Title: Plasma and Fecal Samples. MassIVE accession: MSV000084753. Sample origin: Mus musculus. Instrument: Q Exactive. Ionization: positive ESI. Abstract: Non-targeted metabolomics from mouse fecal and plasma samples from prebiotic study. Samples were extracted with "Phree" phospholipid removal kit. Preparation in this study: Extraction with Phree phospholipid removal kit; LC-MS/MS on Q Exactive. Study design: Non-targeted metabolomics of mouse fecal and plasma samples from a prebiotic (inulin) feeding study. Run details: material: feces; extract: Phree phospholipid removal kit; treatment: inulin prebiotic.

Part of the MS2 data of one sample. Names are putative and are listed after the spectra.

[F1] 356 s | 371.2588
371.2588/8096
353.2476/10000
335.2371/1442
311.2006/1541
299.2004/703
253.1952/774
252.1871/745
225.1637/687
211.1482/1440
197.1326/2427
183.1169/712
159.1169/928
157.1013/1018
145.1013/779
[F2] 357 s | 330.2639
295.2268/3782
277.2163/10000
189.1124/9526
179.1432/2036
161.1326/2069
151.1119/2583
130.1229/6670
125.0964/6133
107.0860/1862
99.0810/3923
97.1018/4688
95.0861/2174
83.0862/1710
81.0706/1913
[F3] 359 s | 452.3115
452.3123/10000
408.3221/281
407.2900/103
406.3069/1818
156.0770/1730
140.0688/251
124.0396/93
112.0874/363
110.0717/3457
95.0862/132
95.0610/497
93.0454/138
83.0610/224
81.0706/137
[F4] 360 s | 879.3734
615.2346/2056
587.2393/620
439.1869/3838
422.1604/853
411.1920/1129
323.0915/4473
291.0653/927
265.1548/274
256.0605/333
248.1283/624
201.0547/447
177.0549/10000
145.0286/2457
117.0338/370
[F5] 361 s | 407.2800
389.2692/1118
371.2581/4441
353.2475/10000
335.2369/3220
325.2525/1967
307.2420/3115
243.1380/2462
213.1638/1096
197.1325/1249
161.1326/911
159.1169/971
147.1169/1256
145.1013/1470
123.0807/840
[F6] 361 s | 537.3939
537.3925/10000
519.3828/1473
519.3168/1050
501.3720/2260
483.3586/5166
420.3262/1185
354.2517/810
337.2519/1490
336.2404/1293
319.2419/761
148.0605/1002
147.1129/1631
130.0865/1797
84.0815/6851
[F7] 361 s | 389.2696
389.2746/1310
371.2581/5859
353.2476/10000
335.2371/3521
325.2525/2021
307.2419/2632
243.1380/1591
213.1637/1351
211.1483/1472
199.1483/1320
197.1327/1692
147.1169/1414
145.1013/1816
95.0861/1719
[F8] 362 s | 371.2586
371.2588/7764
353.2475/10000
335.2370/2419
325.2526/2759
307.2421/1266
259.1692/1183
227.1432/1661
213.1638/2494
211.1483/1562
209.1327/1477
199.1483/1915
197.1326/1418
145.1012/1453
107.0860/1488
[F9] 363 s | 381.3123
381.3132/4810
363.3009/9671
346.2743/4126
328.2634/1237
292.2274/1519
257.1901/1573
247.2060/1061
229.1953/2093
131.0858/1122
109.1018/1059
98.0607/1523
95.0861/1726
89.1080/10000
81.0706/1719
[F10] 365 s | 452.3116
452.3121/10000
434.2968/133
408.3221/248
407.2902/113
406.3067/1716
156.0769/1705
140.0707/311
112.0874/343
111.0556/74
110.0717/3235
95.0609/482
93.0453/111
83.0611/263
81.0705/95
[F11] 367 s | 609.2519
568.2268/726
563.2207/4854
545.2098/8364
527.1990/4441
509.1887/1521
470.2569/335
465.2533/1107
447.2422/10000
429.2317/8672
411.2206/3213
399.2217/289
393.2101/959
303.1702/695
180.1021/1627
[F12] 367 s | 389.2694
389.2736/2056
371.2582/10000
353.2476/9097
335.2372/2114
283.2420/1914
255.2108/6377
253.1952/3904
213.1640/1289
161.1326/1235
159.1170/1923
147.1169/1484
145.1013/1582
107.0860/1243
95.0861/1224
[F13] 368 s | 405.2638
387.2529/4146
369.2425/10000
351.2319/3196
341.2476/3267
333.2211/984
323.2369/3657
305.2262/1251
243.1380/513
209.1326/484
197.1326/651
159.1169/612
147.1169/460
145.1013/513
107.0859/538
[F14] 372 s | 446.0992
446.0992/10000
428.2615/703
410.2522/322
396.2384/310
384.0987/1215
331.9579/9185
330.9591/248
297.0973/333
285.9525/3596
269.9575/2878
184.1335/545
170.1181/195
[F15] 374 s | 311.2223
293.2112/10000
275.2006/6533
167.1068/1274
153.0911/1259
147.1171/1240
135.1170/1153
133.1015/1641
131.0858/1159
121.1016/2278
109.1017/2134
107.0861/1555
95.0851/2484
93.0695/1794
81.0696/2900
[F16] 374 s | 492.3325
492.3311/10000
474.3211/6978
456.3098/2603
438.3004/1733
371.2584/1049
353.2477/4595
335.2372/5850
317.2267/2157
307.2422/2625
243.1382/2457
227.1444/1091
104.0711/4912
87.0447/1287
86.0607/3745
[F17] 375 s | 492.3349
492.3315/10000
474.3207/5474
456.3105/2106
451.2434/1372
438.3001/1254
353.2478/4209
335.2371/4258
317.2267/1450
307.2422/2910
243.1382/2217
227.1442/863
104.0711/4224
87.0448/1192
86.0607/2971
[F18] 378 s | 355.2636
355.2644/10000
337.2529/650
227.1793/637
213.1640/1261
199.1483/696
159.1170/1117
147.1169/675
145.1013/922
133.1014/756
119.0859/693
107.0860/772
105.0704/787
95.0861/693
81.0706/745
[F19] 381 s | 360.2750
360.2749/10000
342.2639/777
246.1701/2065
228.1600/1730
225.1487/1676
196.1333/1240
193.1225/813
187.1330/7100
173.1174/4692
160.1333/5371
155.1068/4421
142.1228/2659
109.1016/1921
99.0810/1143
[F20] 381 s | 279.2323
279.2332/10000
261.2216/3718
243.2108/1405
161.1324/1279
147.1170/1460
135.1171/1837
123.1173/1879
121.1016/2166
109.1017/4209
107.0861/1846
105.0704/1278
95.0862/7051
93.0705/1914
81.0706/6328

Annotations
F1 (371.2588): Fragment formulas: 353.2476 C24H33O2+, 335.2371 C24H31O+, 311.2006 C21H27O2+, 197.1326 C15H17+. Ion formula C24H35O3+; adduct and structure open. Likely class: Steroids and steroid derivatives. Estimated probability 1.00.
F2 (330.2639): Ion formula C18H36NO4+; adduct and structure open. Estimated probability 0.94.
F3 (452.3115): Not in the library, but it fragments like FA 14:1 amide of histidine offset by +88.0524 = +C4H8O2. So [M+H]+ of C24H41N3O5. The formula is firmer than the structure.
F4 (879.3734): Unassigned.
F5 (407.2800): Putatively 3-alpha-7-beta-12-keto (C24H38O5, [M+H]+): CC(CCC(=O)O)C1CCC2C3C(O)CC4CC(O)CCC4(C)C3CC(=O)C12C. Class: Lipids and lipid-like molecules / Steroids and steroid derivatives.
F6 (537.3939): [M+H]+ of C30H52N2O6: Lys-CA, CC(CCC(=O)NC(CCCCN)C(=O)O)C1CCC2C3C(O)CC4CC(O)CCC4(C)C3CC(O)C12C, or an isomer much like it. Likely class: Steroids and steroid derivatives.
Possible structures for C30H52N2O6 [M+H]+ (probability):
Lys-CA, CC(CCC(=O)NC(CCCCN)C(=O)O)C1CCC2C3C(O)CC4CC(O)CCC4(C)C3CC(O)C12C: 0.29
something else: 0.71
F7 (389.2696): Ion formula C24H37O4+; adduct and structure open. Likely class: Steroids and steroid derivatives. May be an in-source fragment.
F8 (371.2586): Ion formula C24H35O3+; adduct and structure open. Likely class: Steroids and steroid derivatives. May be an in-source fragment.
F9 (381.3123): Ion formula C22H41N2O3+; adduct and structure open. Estimated probability 0.95.
Possible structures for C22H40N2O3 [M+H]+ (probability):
CCCCCC(O)C=CC1CCC(=O)C1CCCCC(=O)NCCCCN (in silico): 0.17
something else: 0.83
F10 (452.3116): Fragment formulas: 406.3067 C23H40N3O3+, 110.0717 C5H8N3+. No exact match. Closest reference: FA 14:1 amide of histidine ([M+H]+ 364.2595), shifted by +88.0524 (+C4H8O2). Formula C24H41N3O5, [M+H]+. Treat the relationship as a lead only.
F11 (609.2519): Unknown.
F12 (389.2694): Fragment formulas: 371.2582 C24H35O3+, 353.2476 C24H33O2+, 335.2372 C24H31O+, 255.2108 C19H27+, 253.1952 C19H25+, 159.1170 C12H15+. Ion formula C24H37O4+; adduct and structure open. May be an in-source fragment. Estimated probability 0.98.
F13 (405.2638): Losses: H2O (water) to 387.2529, H4O2 (two waters) to 369.2425. [M+H]+ of 3a-7,12-diketo-cholanic-acid (C24H36O5); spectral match. CC(CCC(=O)O)C1CCC2C3C(=O)CC4CC(O)CCC4(C)C3CC(=O)C12C. Compound class: Lipids and lipid-like molecules / Steroids and steroid derivatives.
F14 (446.0992): No annotation.
F15 (311.2223): Fragment formulas: 293.2112 C18H29O3+, 275.2006 C18H27O2+. Ion formula C18H31O4+; adduct and structure open. Likely class: Fatty Acyls. Estimated probability 1.00.
F16 (492.3325): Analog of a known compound (CC(CCC(=O)OCC(C)(C)N)C1CCC2C3C(=O)CC4CC(O)CCC4(C)C3CC(O)C12C); mass difference +13.9793, +O -H2. That gives C28H45NO6 ([M+H]+). Most simply CH2 oxidized to a carbonyl, position undetermined. Treat the relationship as a lead only.
F17 (492.3349): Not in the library, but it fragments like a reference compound (CC(CCC(=O)OCCN)C1CCC2C3C(O)CC4CC(O)CCC4(C)C3CC(=O)C12C) offset by +42.0106 = +C2H2O. Formula C28H45NO6, [M+H]+. The link is tentative.
F18 (355.2636): Ion formula C24H35O2+; adduct and structure open.
F19 (360.2750): C19H38NO5+; most likely C19H37NO5 as [M+H]+. No structure assigned.
F20 (279.2323): Ion formula C18H31O2+; adduct and structure open. Likely class: Fatty Acyls.
